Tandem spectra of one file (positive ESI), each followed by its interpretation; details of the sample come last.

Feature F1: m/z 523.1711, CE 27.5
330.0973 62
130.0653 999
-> Unknown.

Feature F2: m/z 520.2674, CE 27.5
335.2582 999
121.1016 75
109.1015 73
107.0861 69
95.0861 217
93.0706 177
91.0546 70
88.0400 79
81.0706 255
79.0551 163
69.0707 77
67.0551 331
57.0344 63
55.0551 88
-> Ion formula C24H43NO9P+; adduct and structure open. Class: Glycerophospholipids. Confidence 0.99.
Peak assignments: 55.0551 C4H7+; 57.0344 C3H5O+; 67.0551 C5H7+; 69.0707 C5H9+; 79.0551 C6H7+; 81.0706 C6H9+; 88.0400 C3H6NO2+; 91.0546 C7H7+; 93.0706 C7H9+; 95.0861 C7H11+; 107.0861 C8H11+; 109.1015 C8H13+; 121.1016 C9H13+; 335.2582 C21H35O3+

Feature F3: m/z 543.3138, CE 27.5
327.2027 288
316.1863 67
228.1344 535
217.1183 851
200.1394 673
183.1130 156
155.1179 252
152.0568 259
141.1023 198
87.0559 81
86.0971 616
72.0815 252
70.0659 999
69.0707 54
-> Likely formula C24H42N6O8 ([M+H]+, ion C24H43N6O8+). Confidence 0.95.
Structure candidates for C24H42N6O8 [M+H]+, most likely first: CC(C)C(N)C(=O)NC(CCC(N)=O)C(=O)NC(C(=O)N1CCCC1C(=O)NC(C(=O)O)C(C)O)C(C)C (in silico) (0.10); not listed (0.90)
Peak assignments: 69.0707 C5H9+; 70.0659 C4H8N+; 72.0815 C4H10N+; 86.0971 C5H12N+; 87.0559 C3H7N2O+; 141.1023 C7H13N2O+; 152.0568 C5H6N5O+; 155.1179 C8H15N2O+; 183.1130 C9H15N2O2+; 200.1394 C9H18N3O2+; 217.1183 C9H17N2O4+; 228.1344 C10H18N3O3+

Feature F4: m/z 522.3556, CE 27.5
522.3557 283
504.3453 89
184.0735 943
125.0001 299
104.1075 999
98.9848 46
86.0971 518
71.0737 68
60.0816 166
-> lysophosphatidylcholine; LPC 18:1; C26H52NO7P; [M+H]+.
Peak assignments: 60.0816 C3H10N+; 86.0971 C5H12N+; 98.9848 H4O4P+; 104.1075 C5H14NO+; 125.0001 C2H6O4P+; 184.0735 C5H15NO4P+; 504.3453 C26H51NO6P+ (H2O lost); 522.3557 C26H53NO7P+ precursor

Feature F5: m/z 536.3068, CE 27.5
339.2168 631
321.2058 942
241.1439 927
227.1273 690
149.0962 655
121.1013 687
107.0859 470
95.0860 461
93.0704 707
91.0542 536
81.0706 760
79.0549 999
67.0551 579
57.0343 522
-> Likely formula C25H42O11 ([M+NH4]+, ion C25H46NO11+). Confidence 0.97.
Peak assignments: 57.0343 C3H5O+; 67.0551 C5H7+; 79.0549 C6H7+; 81.0706 C6H9+; 91.0542 C7H7+; 93.0704 C7H9+; 95.0860 C7H11+; 107.0859 C8H11+; 121.1013 C9H13+; 149.0962 C10H13O+; 241.1439 C13H21O4+; 339.2168 C19H31O5+

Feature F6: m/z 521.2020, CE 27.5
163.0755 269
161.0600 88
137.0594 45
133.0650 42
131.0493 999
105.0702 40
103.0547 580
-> Ion formula C26H33O11+; adduct and structure open. Confidence 1.00.
Peak assignments: 103.0547 C8H7+; 105.0702 C8H9+; 131.0493 C9H7O+; 133.0650 C9H9O+; 137.0594 C8H9O2+; 161.0600 C10H9O2+; 163.0755 C10H11O2+

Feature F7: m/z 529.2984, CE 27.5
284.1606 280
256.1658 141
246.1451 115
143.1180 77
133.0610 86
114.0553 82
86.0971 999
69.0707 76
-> Ion formula C23H41N6O8+; adduct and structure open. Confidence 0.97.
Peak assignments: 69.0707 C5H9+; 86.0971 C5H12N+; 114.0553 C5H8NO2+; 133.0610 C4H9N2O3+; 143.1180 C7H15N2O+; 246.1451 C10H20N3O4+; 256.1658 C12H22N3O3+; 284.1606 C13H22N3O4+

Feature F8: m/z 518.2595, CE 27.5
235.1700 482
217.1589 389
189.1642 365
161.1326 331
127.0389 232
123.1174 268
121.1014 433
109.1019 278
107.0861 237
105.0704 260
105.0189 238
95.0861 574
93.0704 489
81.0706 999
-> Likely formula C24H36O11 ([M+NH4]+, ion C24H40NO11+). Confidence 0.98.
Peak assignments: 81.0706 C6H9+; 93.0704 C7H9+; 95.0861 C7H11+; 105.0189 C3H5O4+; 105.0704 C8H9+; 107.0861 C8H11+; 109.1019 C8H13+; 121.1014 C9H13+; 123.1174 C9H15+; 127.0389 C6H7O3+; 161.1326 C12H17+; 189.1642 C14H21+; 217.1589 C15H21O+; 235.1700 C15H23O2+

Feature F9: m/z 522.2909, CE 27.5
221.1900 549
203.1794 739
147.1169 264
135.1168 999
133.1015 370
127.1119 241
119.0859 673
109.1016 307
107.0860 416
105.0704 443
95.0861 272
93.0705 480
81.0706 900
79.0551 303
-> Likely formula C24H40O11 ([M+NH4]+, ion C24H44NO11+). Confidence 0.91.
Peak assignments: 79.0551 C6H7+; 81.0706 C6H9+; 93.0705 C7H9+; 95.0861 C7H11+; 105.0704 C8H9+; 107.0860 C8H11+; 109.1016 C8H13+; 119.0859 C9H11+; 127.1119 C8H15O+; 133.1015 C10H13+; 135.1168 C10H15+; 147.1169 C11H15+; 203.1794 C15H23+; 221.1900 C15H25O+

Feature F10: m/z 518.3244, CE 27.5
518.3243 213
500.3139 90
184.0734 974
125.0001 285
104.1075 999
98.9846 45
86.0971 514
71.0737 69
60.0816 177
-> Level 3: LPC 18:3 | C26H48NO7P | [M+H]+.
Peak assignments: 60.0816 C3H10N+; 86.0971 C5H12N+; 98.9846 H4O4P+; 104.1075 C5H14NO+; 125.0001 C2H6O4P+; 184.0734 C5H15NO4P+; 500.3139 C26H47NO6P+ (H2O lost); 518.3243 C26H49NO7P+ precursor

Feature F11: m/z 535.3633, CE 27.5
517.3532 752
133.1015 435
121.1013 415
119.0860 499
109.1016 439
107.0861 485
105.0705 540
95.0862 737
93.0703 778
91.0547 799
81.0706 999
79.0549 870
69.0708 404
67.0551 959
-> Ion formula C31H51O7+; adduct and structure open. Confidence 0.93.
Peak assignments: 67.0551 C5H7+; 69.0708 C5H9+; 79.0549 C6H7+; 81.0706 C6H9+; 91.0547 C7H7+; 93.0703 C7H9+; 95.0862 C7H11+; 105.0705 C8H9+; 107.0861 C8H11+; 109.1016 C8H13+; 119.0860 C9H11+; 121.1013 C9H13+; 133.1015 C10H13+; 517.3532 C31H49O6+ (H2O lost)

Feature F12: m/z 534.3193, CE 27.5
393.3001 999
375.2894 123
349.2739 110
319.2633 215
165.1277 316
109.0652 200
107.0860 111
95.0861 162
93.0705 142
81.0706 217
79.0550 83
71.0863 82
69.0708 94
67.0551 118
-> Ion formula C26H49NO8P+; adduct and structure open. Confidence 1.00.
Peak assignments: 67.0551 C5H7+; 69.0708 C5H9+; 71.0863 C5H11+; 79.0550 C6H7+; 81.0706 C6H9+; 93.0705 C7H9+; 95.0861 C7H11+; 107.0860 C8H11+; 109.0652 C7H9O+; 165.1277 C11H17O+; 319.2633 C21H35O2+; 349.2739 C22H37O3+; 375.2894 C24H39O3+; 393.3001 C24H41O4+

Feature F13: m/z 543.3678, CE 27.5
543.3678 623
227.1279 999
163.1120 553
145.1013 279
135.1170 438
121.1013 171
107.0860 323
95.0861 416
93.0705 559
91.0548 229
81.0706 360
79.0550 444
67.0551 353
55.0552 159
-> Ion formula C33H51O6+; adduct and structure open. Confidence 0.94.
Peak assignments: 55.0552 C4H7+; 67.0551 C5H7+; 79.0550 C6H7+; 81.0706 C6H9+; 91.0548 C7H7+; 93.0705 C7H9+; 95.0861 C7H11+; 107.0860 C8H11+; 121.1013 C9H13+; 135.1170 C10H15+; 145.1013 C11H13+; 163.1120 C11H15O+; 227.1279 C12H19O4+; 543.3678 C33H51O6+ precursor

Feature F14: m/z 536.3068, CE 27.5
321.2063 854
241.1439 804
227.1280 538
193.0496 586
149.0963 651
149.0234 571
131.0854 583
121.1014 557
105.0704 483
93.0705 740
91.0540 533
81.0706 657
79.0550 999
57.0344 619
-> Likely formula C25H42O11 ([M+NH4]+, ion C25H46NO11+). Confidence 0.95.
Peak assignments: 57.0344 C3H5O+; 79.0550 C6H7+; 81.0706 C6H9+; 91.0540 C7H7+; 93.0705 C7H9+; 105.0704 C8H9+; 121.1014 C9H13+; 131.0854 C10H11+; 149.0234 C8H5O3+; 149.0963 C10H13O+; 193.0496 C10H9O4+; 227.1280 C12H19O4+; 241.1439 C13H21O4+

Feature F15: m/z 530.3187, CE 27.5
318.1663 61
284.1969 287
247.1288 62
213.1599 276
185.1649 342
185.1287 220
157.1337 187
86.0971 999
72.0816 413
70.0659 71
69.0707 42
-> Likely formula C24H43N5O8 ([M+H]+, ion C24H44N5O8+). Confidence 1.00.
Peak assignments: 69.0707 C5H9+; 70.0659 C4H8N+; 72.0816 C4H10N+; 86.0971 C5H12N+; 157.1337 C8H17N2O+; 185.1287 C9H17N2O2+; 185.1649 C10H21N2O+; 213.1599 C11H21N2O2+; 247.1288 C10H19N2O5+; 284.1969 C14H26N3O3+; 318.1663 C13H24N3O6+

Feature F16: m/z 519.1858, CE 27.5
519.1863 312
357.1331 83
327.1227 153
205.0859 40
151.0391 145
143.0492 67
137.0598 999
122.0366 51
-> Ion formula C26H31O11+; adduct and structure open. Confidence 0.97.
Peak assignments: 137.0598 C8H9O2+; 143.0492 C10H7O+; 151.0391 C8H7O3+; 205.0859 C12H13O3+; 327.1227 C19H19O5+; 357.1331 C20H21O6+; 519.1863 C26H31O11+ precursor

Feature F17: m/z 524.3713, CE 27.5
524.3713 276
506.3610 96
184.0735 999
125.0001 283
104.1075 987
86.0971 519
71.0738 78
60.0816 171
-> [M+H]+ of LPC 18:0, C26H54NO7P (rule-based lipid annotation). The spectrum gives chain length, not branching or attachment site.
Peak assignments: 60.0816 C3H10N+; 86.0971 C5H12N+; 104.1075 C5H14NO+; 125.0001 C2H6O4P+; 184.0735 C5H15NO4P+; 506.3610 C26H53NO6P+ (H2O lost); 524.3713 C26H55NO7P+ precursor

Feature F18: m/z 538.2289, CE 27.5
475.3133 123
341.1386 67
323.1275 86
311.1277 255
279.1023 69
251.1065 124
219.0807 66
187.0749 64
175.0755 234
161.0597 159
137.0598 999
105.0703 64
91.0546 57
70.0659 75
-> Ion formula C26H36NO11+; adduct and structure open. Confidence 1.00.
Peak assignments: 91.0546 C7H7+; 105.0703 C8H9+; 137.0598 C8H9O2+; 161.0597 C10H9O2+; 175.0755 C11H11O2+; 187.0749 C12H11O2+; 219.0807 C16H11O+; 251.1065 C17H15O2+; 279.1023 C18H15O3+; 311.1277 C19H19O4+; 341.1386 C20H21O5+

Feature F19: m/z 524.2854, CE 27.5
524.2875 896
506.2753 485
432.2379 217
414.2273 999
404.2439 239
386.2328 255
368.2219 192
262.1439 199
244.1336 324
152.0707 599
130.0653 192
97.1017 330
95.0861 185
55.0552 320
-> Ion formula C27H42NO9+; adduct and structure open. Confidence 0.91.
Peak assignments: 55.0552 C4H7+; 95.0861 C7H11+; 97.1017 C7H13+; 130.0653 C9H8N+; 152.0707 C8H10NO2+; 244.1336 C15H18NO2+; 262.1439 C15H20NO3+; 386.2328 C23H32NO4+; 404.2439 C23H34NO5+; 414.2273 C24H32NO5+; 432.2379 C24H34NO6+ (C3H8O3 lost); 506.2753 C27H40NO8+ (H2O lost); 524.2875 C27H42NO9+ precursor

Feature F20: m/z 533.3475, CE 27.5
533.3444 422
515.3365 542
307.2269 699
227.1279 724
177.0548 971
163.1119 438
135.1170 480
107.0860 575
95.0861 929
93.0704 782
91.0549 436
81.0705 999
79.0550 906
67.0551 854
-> Best ion formula, uncertain: C31H49O7+. Confidence 0.63.
Peak assignments: 67.0551 C5H7+; 79.0550 C6H7+; 81.0705 C6H9+; 91.0549 C7H7+; 93.0704 C7H9+; 95.0861 C7H11+; 107.0860 C8H11+; 135.1170 C10H15+; 163.1119 C11H15O+; 177.0548 C10H9O3+; 227.1279 C12H19O4+; 307.2269 C19H31O3+; 515.3365 C31H47O6+ (H2O lost); 533.3444 C31H49O7+ precursor

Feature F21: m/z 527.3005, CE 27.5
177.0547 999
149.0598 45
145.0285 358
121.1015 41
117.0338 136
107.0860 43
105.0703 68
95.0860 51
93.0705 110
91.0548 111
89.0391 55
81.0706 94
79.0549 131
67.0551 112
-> Ion formula C31H43O7+; adduct and structure open. Confidence 0.98.
Peak assignments: 67.0551 C5H7+; 79.0549 C6H7+; 81.0706 C6H9+; 89.0391 C7H5+; 91.0548 C7H7+; 93.0705 C7H9+; 95.0860 C7H11+; 105.0703 C8H9+; 107.0860 C8H11+; 117.0338 C8H5O+; 121.1015 C9H13+; 145.0285 C9H5O2+; 149.0598 C9H9O2+; 177.0547 C10H9O3+

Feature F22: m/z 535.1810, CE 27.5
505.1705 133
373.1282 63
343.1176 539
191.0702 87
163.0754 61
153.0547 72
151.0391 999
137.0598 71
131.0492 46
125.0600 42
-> Ion formula C26H31O12+; adduct and structure open. Confidence 0.99.
Peak assignments: 125.0600 C7H9O2+; 131.0492 C9H7O+; 137.0598 C8H9O2+; 151.0391 C8H7O3+; 153.0547 C8H9O3+; 163.0754 C10H11O2+; 191.0702 C11H11O3+; 343.1176 C19H19O6+; 373.1282 C20H21O7+; 505.1705 C25H29O11+ (CH2O lost)

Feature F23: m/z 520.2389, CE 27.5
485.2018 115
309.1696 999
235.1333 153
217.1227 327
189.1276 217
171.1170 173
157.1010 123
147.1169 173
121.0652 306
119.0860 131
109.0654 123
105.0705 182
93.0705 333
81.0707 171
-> Likely formula C23H34O12 ([M+NH4]+, ion C23H38NO12+). Confidence 0.93.
Peak assignments: 81.0707 C6H9+; 93.0705 C7H9+; 105.0705 C8H9+; 109.0654 C7H9O+; 119.0860 C9H11+; 121.0652 C8H9O+; 147.1169 C11H15+; 157.1010 C12H13+; 171.1170 C13H15+; 189.1276 C13H17O+; 217.1227 C14H17O2+; 235.1333 C14H19O3+; 309.1696 C17H25O5+; 485.2018 C23H33O11+ (H2O + NH3 lost)

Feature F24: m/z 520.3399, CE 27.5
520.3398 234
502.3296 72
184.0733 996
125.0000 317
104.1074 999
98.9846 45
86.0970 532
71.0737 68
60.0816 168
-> Fragments are those of a lysophosphatidylcholine. Mass fits LPC 18:2, C26H50NO7P, as [M+H]+. The chain is known only by its carbons and double bonds.
Peak assignments: 60.0816 C3H10N+; 86.0970 C5H12N+; 98.9846 H4O4P+; 104.1074 C5H14NO+; 125.0000 C2H6O4P+; 184.0733 C5H15NO4P+; 502.3296 C26H49NO6P+ (H2O lost); 520.3398 C26H51NO7P+ precursor

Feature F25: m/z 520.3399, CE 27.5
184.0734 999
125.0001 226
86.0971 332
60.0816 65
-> [M+H]+ of LPC 18:2, C26H50NO7P (rule-based lipid annotation).
Peak assignments: 60.0816 C3H10N+; 86.0971 C5H12N+; 125.0001 C2H6O4P+; 184.0734 C5H15NO4P+

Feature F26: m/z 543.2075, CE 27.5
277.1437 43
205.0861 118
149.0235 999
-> Ion formula C25H35O13+; adduct and structure open. Confidence 0.94.
Peak assignments: 149.0235 C8H5O3+; 205.0861 C12H13O3+; 277.1437 C16H21O4+

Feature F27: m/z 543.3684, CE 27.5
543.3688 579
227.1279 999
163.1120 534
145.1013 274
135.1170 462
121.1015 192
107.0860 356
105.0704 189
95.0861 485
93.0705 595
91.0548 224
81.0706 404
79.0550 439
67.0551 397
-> Ion formula C33H51O6+; adduct and structure open. Confidence 0.94.
Peak assignments: 67.0551 C5H7+; 79.0550 C6H7+; 81.0706 C6H9+; 91.0548 C7H7+; 93.0705 C7H9+; 95.0861 C7H11+; 105.0704 C8H9+; 107.0860 C8H11+; 121.1015 C9H13+; 135.1170 C10H15+; 145.1013 C11H13+; 163.1120 C11H15O+; 227.1279 C12H19O4+; 543.3688 C33H51O6+ precursor

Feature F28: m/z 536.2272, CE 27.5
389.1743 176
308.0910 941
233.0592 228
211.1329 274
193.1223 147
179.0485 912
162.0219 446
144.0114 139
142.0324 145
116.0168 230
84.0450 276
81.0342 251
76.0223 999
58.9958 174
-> Likely formula C22H37N3O10S ([M+H]+, ion C22H38N3O10S+). Confidence 0.98.
Peak assignments: 58.9958 C2H3S+; 76.0223 C2H6NS+; 81.0342 C5H5O+; 84.0450 C4H6NO+; 116.0168 C4H6NOS+; 142.0324 C6H8NOS+; 144.0114 C5H6NO2S+; 162.0219 C5H8NO3S+; 179.0485 C5H11N2O3S+; 193.1223 C12H17O2+; 211.1329 C12H19O3+; 233.0592 C8H13N2O4S+; 308.0910 C10H18N3O6S+; 389.1743 C17H29N2O6S+

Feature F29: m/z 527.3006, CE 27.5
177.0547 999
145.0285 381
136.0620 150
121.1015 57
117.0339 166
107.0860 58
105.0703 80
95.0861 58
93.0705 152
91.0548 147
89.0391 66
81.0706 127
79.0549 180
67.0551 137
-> Ion formula C31H43O7+; adduct and structure open. Confidence 0.98.
Peak assignments: 67.0551 C5H7+; 79.0549 C6H7+; 81.0706 C6H9+; 89.0391 C7H5+; 91.0548 C7H7+; 93.0705 C7H9+; 95.0861 C7H11+; 105.0703 C8H9+; 107.0860 C8H11+; 117.0339 C8H5O+; 121.1015 C9H13+; 145.0285 C9H5O2+; 177.0547 C10H9O3+

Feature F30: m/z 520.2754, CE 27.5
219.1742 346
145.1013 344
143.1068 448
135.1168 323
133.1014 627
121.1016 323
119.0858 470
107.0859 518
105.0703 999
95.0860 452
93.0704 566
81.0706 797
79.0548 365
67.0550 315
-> Likely formula C24H38O11 ([M+NH4]+, ion C24H42NO11+). Confidence 0.94.
Peak assignments: 67.0550 C5H7+; 79.0548 C6H7+; 81.0706 C6H9+; 93.0704 C7H9+; 95.0860 C7H11+; 105.0703 C8H9+; 107.0859 C8H11+; 119.0858 C9H11+; 121.1016 C9H13+; 133.1014 C10H13+; 135.1168 C10H15+; 143.1068 C8H15O2+; 145.1013 C11H13+; 219.1742 C15H23O+

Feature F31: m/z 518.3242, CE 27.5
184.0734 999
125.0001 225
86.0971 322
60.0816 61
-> Lipid: LPC 18:3 (C26H48NO7P, [M+H]+). Double-bond position and branching are not determined.
Peak assignments: 60.0816 C3H10N+; 86.0971 C5H12N+; 125.0001 C2H6O4P+; 184.0734 C5H15NO4P+

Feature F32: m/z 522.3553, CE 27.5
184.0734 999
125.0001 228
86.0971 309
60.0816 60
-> Level 3: LPC 18:1 | C26H52NO7P | [M+H]+.
Peak assignments: 60.0816 C3H10N+; 86.0971 C5H12N+; 125.0001 C2H6O4P+; 184.0734 C5H15NO4P+

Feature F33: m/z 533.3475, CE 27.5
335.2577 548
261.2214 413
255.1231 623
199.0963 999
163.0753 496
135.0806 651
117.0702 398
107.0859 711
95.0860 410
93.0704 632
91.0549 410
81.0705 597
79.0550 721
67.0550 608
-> Ion formula C31H49O7+; adduct and structure open. Confidence 0.98.
Peak assignments: 67.0550 C5H7+; 79.0550 C6H7+; 81.0705 C6H9+; 91.0549 C7H7+; 93.0704 C7H9+; 95.0860 C7H11+; 107.0859 C8H11+; 117.0702 C9H9+; 135.0806 C9H11O+; 163.0753 C10H11O2+; 199.0963 C10H15O4+; 255.1231 C13H19O5+; 261.2214 C18H29O+

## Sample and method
Study organism: Raphanus sativus
Acquired on: Q Exactive
Project: Reference metabolome of Raphanus sativus, several tissues, redundant spectra removed
